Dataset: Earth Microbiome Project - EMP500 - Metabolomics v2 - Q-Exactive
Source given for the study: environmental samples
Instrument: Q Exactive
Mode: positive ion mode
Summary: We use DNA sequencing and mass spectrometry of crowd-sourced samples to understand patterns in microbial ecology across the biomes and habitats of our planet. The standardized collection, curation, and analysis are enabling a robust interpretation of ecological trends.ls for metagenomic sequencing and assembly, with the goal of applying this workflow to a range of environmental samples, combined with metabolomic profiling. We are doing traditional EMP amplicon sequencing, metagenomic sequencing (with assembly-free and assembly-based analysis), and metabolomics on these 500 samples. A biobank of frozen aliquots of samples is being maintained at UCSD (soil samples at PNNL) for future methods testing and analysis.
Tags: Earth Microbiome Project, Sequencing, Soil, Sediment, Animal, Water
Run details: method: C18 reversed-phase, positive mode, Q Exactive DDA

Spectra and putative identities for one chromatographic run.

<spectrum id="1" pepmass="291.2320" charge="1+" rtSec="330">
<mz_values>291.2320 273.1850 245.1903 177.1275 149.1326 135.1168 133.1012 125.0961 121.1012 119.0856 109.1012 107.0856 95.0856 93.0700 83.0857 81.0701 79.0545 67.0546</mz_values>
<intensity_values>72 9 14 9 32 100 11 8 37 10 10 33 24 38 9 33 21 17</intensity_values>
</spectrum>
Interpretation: Level 3: related to FA 18:4 ethyl ester, with -CH2 (-14.0157 Da). Ion C19H31O2+, neutral C19H30O2. Suggests one CH2 fewer (demethylated form or lower homolog). The formula is firmer than the structure.
Fragment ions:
67.0546: C5H7+
79.0545: C6H7+
81.0701: C6H9+
83.0857: C6H11+
93.0700: C7H9+
95.0856: C7H11+
107.0856: C8H11+
109.1012: C8H13+
119.0856: C9H11+
149.1326: C11H17+
177.1275: C12H17O+
245.1903: C17H25O+
291.2320: precursor

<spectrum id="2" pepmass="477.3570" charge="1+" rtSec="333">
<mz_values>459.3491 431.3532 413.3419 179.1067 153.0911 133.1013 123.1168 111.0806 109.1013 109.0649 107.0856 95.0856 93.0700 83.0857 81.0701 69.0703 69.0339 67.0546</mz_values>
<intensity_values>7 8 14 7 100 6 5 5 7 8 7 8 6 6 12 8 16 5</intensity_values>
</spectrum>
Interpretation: Ion formula C29H49O5+; adduct and structure open. Confidence 0.92.
Fragment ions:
67.0546: C5H7+
69.0339: C4H5O+
69.0703: C5H9+
81.0701: C6H9+
83.0857: C6H11+
93.0700: C7H9+
95.0856: C7H11+
107.0856: C8H11+
109.0649: C7H9O+
109.1013: C8H13+
111.0806: C7H11O+
123.1168: C9H15+
153.0911: C9H13O2+
179.1067: C11H15O2+
413.3419: C28H45O2+
431.3532: C28H47O3+

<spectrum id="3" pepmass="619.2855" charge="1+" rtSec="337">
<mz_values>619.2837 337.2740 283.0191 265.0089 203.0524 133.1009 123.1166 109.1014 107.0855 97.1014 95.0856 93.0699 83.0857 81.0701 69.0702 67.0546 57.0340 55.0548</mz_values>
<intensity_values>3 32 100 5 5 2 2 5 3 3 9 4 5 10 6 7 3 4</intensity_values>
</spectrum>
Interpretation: Lipid LPI 18:2 (C27H49O12P, [M+Na]+); chains and positions are not fixed. Confidence 0.91.
Fragment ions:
67.0546: C5H7+
69.0702: C5H9+
81.0701: C6H9+
83.0857: C6H11+
95.0856: C7H11+
109.1014: C8H13+
203.0524: C6H12NaO6+
265.0089: C6H11NaO8P+
283.0191: C6H13NaO9P+
337.2740: C21H37O3+
619.2837: precursor

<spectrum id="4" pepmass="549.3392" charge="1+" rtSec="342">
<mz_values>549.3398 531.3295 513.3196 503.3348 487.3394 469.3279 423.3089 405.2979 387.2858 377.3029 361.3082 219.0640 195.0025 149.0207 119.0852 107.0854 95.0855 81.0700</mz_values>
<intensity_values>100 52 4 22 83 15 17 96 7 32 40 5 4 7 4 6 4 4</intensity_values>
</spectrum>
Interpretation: C29H50NaO8+; most likely C29H50O8 as [M+Na]+. No structure assigned. Confidence 0.99.
Fragment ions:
81.0700: C6H9+
95.0855: C7H11+
107.0854: C8H11+
119.0852: C9H11+
149.0207: C6H6NaO3+
361.3082: C22H42NaO2+
377.3029: C22H42NaO3+
405.2979: C23H42NaO4+
423.3089: C23H44NaO5+
469.3279: C28H46NaO4+
487.3394: C28H48NaO5+
503.3348: C28H48NaO6+
531.3295: C29H48NaO7+
549.3398: precursor

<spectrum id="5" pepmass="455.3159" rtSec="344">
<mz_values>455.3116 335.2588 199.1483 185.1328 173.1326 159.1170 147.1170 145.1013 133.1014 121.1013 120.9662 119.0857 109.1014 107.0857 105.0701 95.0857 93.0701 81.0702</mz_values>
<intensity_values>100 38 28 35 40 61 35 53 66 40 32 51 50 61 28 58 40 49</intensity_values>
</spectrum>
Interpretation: No confident match or formula.

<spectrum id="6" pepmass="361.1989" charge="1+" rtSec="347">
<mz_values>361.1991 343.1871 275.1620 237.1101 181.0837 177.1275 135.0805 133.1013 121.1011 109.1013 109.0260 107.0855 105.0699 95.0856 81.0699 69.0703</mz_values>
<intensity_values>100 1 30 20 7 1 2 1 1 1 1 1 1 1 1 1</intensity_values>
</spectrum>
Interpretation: C19H30NaO5+; most likely C19H30O5 as [M+Na]+. No structure assigned. Confidence 0.93.
Fragment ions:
107.0855: C8H11+
135.0805: C9H11O+
181.0837: C8H14NaO3+
237.1101: C11H18NaO4+
275.1620: C15H24NaO3+
361.1991: precursor

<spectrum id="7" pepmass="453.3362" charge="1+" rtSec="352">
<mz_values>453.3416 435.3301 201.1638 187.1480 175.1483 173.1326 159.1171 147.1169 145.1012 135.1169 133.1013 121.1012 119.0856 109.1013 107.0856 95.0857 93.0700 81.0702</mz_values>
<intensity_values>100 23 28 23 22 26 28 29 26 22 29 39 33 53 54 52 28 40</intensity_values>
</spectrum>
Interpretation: [M+H-H2O]+ of enoxolone (C30H46O4); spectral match. CC1(C(=O)O)CCC2(C)CCC3(C)C(=CC(=O)C4C5(C)CCC(O)C(C)(C)C5CCC43C)C2C1. (Lipids and lipid-like molecules > Prenol lipids).
Fragment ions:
81.0702: C6H9+
93.0700: C7H9+
95.0857: C7H11+
107.0856: C8H11+
109.1013: C8H13+
119.0856: C9H11+
145.1012: C11H13+
159.1171: C12H15+
173.1326: C13H17+
175.1483: C13H19+
187.1480: C14H19+
201.1638: C15H21+
453.3416: precursor

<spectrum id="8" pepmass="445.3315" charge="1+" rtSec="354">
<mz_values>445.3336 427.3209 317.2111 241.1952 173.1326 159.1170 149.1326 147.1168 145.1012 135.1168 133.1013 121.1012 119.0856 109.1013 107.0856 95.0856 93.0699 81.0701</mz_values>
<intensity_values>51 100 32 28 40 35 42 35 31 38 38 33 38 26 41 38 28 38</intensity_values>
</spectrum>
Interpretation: Level 3: related to the [M+H-H2O]+ ion of Deoxycholic acid, CC(CCC(=O)O)C1CCC2C3CCC4CC(O)CCC4(C)C3CC(O)C12C, with +C4H6O (+70.0419 Da). Ion formula C28H45O4+. Treat the relationship as a lead only.
Fragment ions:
81.0701: C6H9+
93.0699: C7H9+
95.0856: C7H11+
107.0856: C8H11+
109.1013: C8H13+
119.0856: C9H11+
145.1012: C11H13+
149.1326: C11H17+
159.1170: C12H15+
173.1326: C13H17+
427.3209: C28H43O3+
445.3336: precursor

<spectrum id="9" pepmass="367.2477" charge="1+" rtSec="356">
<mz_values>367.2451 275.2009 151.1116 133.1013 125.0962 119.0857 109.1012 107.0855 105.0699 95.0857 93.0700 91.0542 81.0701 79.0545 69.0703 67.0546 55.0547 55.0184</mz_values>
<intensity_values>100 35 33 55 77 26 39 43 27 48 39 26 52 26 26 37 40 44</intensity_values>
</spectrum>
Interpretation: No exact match. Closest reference: Sterebin A, CC(=O)C=CC1C(C)(O)C(O)C(O)C2C(C)(C)CCCC21C ([M+H]+ 311.2217), shifted by +56.0262 (+C3H4O). So [M+H]+ of C21H34O5. The link is tentative.
Fragment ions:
55.0184: C3H3O+
55.0547: C4H7+
67.0546: C5H7+
69.0703: C5H9+
79.0545: C6H7+
81.0701: C6H9+
91.0542: C7H7+
93.0700: C7H9+
95.0857: C7H11+
105.0699: C8H9+
107.0855: C8H11+
109.1012: C8H13+
119.0857: C9H11+
125.0962: C8H13O+
151.1116: C10H15O+
367.2451: precursor

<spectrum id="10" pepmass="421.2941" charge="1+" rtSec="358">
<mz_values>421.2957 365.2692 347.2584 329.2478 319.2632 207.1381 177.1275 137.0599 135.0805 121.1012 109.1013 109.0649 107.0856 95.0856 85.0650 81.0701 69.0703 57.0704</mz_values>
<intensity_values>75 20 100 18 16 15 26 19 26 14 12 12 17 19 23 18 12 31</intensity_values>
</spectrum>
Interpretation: Ion formula C25H41O5+; adduct and structure open. Confidence 0.98.
Fragment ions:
57.0704: C4H9+
69.0703: C5H9+
81.0701: C6H9+
85.0650: C5H9O+
95.0856: C7H11+
107.0856: C8H11+
109.0649: C7H9O+
109.1013: C8H13+
135.0805: C9H11O+
137.0599: C8H9O2+
177.1275: C12H17O+
207.1381: C13H19O2+
319.2632: C21H35O2+
329.2478: C22H33O2+
347.2584: C22H35O3+
365.2692: C22H37O4+
421.2957: precursor

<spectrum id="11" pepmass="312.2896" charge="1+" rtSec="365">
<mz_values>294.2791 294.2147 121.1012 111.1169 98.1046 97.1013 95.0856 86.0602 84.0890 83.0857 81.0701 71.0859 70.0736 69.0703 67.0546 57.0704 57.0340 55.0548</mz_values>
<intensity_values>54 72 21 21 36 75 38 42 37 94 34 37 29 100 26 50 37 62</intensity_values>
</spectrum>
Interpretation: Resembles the [M+H-H2O]+ spectrum of 3-hydroxystearic acid (CCCCCCCCCCCCCCCC(O)CC(=O)O, m/z 283.2632); the precursor differs by +CH3N. That gives C19H38NO2+. The scaffold is a hypothesis.
Fragment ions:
55.0548: C4H7+
57.0340: C3H5O+
57.0704: C4H9+
67.0546: C5H7+
69.0703: C5H9+
71.0859: C5H11+
81.0701: C6H9+
83.0857: C6H11+
86.0602: C4H8NO+
95.0856: C7H11+
97.1013: C7H13+
111.1169: C8H15+
294.2791: C19H36NO+

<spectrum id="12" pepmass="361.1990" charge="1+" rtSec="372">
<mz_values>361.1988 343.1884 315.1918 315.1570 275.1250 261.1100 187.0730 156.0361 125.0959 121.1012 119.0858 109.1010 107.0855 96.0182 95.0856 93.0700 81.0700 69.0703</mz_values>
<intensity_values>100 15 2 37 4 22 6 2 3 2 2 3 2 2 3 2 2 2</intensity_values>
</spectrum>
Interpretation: C19H30NaO5+; most likely C19H30O5 as [M+Na]+. No structure assigned. Confidence 0.93.
Fragment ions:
69.0703: C5H9+
81.0700: C6H9+
93.0700: C7H9+
95.0856: C7H11+
107.0855: C8H11+
109.1010: C8H13+
119.0858: C9H11+
125.0959: C8H13O+
187.0730: C10H12NaO2+
261.1100: C13H18NaO4+
275.1250: C14H20NaO4+
315.1570: C17H24NaO4+
343.1884: C19H28NaO4+
361.1988: precursor
